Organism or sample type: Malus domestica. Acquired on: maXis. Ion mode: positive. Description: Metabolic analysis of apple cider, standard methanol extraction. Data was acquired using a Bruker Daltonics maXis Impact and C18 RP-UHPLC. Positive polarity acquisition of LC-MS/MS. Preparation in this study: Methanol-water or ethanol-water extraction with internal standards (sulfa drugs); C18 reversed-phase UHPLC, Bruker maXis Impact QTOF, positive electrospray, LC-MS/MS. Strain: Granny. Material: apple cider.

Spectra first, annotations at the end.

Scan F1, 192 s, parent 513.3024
Vs, above 50% of base peak: 285.156 [C12H21N4O4+],172.071 [C6H10N3O3+]. S, 15-50%: 257.161 [C11H21N4O3+],155.044,86.096 [C5H12N+]. M, 4-15%: 370.245 [C17H32N5O4+],360.079,317.099,286.158,251.139 [C13H19N2O3+],240.134 [C11H18N3O3+],229.155,215.142,213.123 [C10H17N2O3+],200.140 [C9H18N3O2+],199.180 [C11H23N2O+],194.090,188.095,182.120,176.092,173.072,157.136,155.081 [C7H11N2O2+],144.076,139.040 [C7H7O3+],129.103 [C6H13N2O+],116.071,70.063.
Scan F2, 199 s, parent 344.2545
Vs, above 50% of base peak: 185.165 [C10H21N2O+],86.096 [C5H12N+]. S, 15-50%: 231.171 [C11H23N2O3+],72.082. M, 4-15%: 216.122 [C10H18NO4+],213.160 [C11H21N2O2+],202.107 [C9H16NO4+],193.059,191.070,186.167,147.044 [C9H7O2+],145.050 [C6H9O4+],132.102 [C6H14NO2+],123.117 [C9H15+],123.043 [C7H7O2+],99.044 [C5H7O2+],87.099. W, below 4%: 260.113,243.167,207.065,179.071,148.048,143.094,137.096,115.039,84.085,81.069,70.065.
Scan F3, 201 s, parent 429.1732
Vs, above 50% of base peak: 429.173 [C18H30NaO10+ precursor]. S, 15-50%: 267.121 [C12H20NaO5+],203.053 [C6H12NaO6+]. M, 4-15%: 268.126,249.108,173.130. W, below 4%: 301.093,283.084,277.068,259.088,231.112,215.140 [C13H20NaO+],214.088,205.121,204.055,201.125 [C12H18NaO+],188.069,159.083,145.052,143.034,123.043,120.081,86.097.
Scan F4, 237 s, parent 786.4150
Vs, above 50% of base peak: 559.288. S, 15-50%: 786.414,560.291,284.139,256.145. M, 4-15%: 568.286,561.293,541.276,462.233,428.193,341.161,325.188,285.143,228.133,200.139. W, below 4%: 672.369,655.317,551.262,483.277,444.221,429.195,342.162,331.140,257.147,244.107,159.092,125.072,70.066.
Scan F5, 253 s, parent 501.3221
Vs, above 50% of base peak: 457.296 [C28H41O5+ (C2H4O lost)]. S, 15-50%: 483.309 [C30H43O5+ (H2O lost)],465.300 [C30H41O4+ (2 H2O lost)],458.302,437.305 [C29H41O3+ (CH2O2 + H2O lost)],419.297,201.164 [C15H21+],187.148 [C14H19+],185.132 [C14H17+],173.132 [C13H17+]. M, 4-15%: 455.316 [C29H43O4+ (CH2O2 lost)],438.311,435.290 [C29H39O3+ (CH6O3 lost)],420.294,407.296,217.158 [C15H21O+],215.143 [C15H19O+],201.126 [C14H17O+],199.148 [C15H19+],189.127 [C13H17O+],187.111 [C13H15O+],161.134,159.116 [C12H15+],147.117 [C11H15+],145.101 [C11H13+],133.102,123.080 [C8H11O+],119.087.
Scan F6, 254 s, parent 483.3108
Vs, above 50% of base peak: 483.313 [C30H43O5+ precursor],437.304 [C29H41O3+ (CH2O2 lost)],419.295 [C29H39O2+ (CH2O2 + H2O lost)],187.149 [C14H19+],185.132 [C14H17+]. S, 15-50%: 465.303,439.285 [C28H39O4+ (C2H4O lost)],438.307,435.289 [C29H39O3+ (CH4O2 lost)],420.299,245.153 [C16H21O2+],231.139 [C15H19O2+],213.163 [C16H21+],201.164 [C15H21+],199.147,188.152,175.149 [C13H19+],173.133 [C13H17+],171.116 [C13H15+],161.133 [C12H17+],159.117 [C12H15+],157.102,147.117 [C11H15+],145.101 [C11H13+],133.101 [C10H13+],121.101 [C9H13+],119.085 [C9H11+],107.086 [C8H11+].
Scan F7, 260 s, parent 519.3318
Vs, above 50% of base peak: 465.300 [C30H41O4+ (3 H2O lost)],203.143 [C14H19O+]. S, 15-50%: 483.312,466.303,455.317 [C29H43O4+ (CH2O2 + H2O lost)],437.305 [C29H41O3+ (CH6O4 lost)],229.158 [C16H21O+],217.158 [C15H21O+],216.146,215.143 [C15H19O+],201.163 [C15H21+],189.126 [C13H17O+],187.149 [C14H19+],185.132 [C14H17+],177.127 [C12H17O+],175.148 [C13H19+],175.112 [C12H15O+],173.132 [C13H17+],161.133 [C12H17+],161.096 [C11H13O+],159.117 [C12H15+],147.117 [C11H15+],145.101 [C11H13+],135.116 [C10H15+],135.080 [C9H11O+],133.100 [C10H13+],119.085 [C9H11+]. M, 4-15%: 419.292 [C29H39O2+].
Scan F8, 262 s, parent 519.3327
Vs, above 50% of base peak: 187.147 [C14H19+]. S, 15-50%: 481.298,471.309 [C29H43O5+ (CH4O2 lost)],465.303,454.300,453.300 [C29H41O4+ (CH6O3 lost)],437.306 [C29H41O3+ (CH6O4 lost)],435.289 [C29H39O3+ (CH8O4 lost)],407.295 [C28H39O2+],393.278 [C27H37O2+],245.153 [C16H21O2+],217.155,203.143 [C14H19O+],201.164 [C15H21+],199.149,185.131,175.148 [C13H19+],173.132 [C13H17+],171.117 [C13H15+],161.133,159.116 [C12H15+],157.100 [C12H13+],145.101 [C11H13+],135.116 [C10H15+],133.100 [C10H13+],131.086 [C10H11+],121.099,119.086 [C9H11+].
Scan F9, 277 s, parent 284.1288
Vs, above 50% of base peak: 190.086 [C11H12NO2+ (C6H6O lost)]. S, 15-50%: 191.088,146.096 [C10H12N+],144.080 [C10H10N+],131.072 [C9H9N+•]. M, 4-15%: 242.082 [C14H12NO3+ (C3H6 lost)],224.070 [C14H10NO2+ (C3H8O lost)],172.078,149.013,147.101,145.086 [C7H13O3+],131.001,130.066 [C9H8N+],118.066 [C8H8N+].

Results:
F1 (513.3024): Ion C23H41N6O7+, likely [M+H]+ of C23H40N6O7; structure open. Class: Polypeptides.
F2 (344.2545): Ion C17H34N3O4+, likely [M+H]+ of C17H33N3O4; structure open. Class: Polypeptides.
F3 (429.1732): Ion C18H30NaO10+, likely [M+Na]+ of C18H30O10; structure open.
F4 (786.4150): Not annotated.
F5 (501.3221): Composition C30H45O6+; not identified further.
F6 (483.3108): Composition C30H43O5+; not identified further.
F7 (519.3318): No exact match. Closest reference: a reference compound, CC1CCC2(C(=O)O)CCC3(C)C(=CCC4C5(C)C(O)C(O)C(O)C(C)(C)C5CCC43C)C2C1(C)O ([M+H]+ 505.3524), shifted by +13.9793 (+O -H2). Likely C30H46O7, observed as [M+H]+. The link is tentative.
F8 (519.3327): Ion C30H47O7+, likely [M+H]+ of C30H46O7; structure open.
F9 (284.1288): Ion C17H18NO3+, likely [M+H]+ of C17H17NO3; structure open.
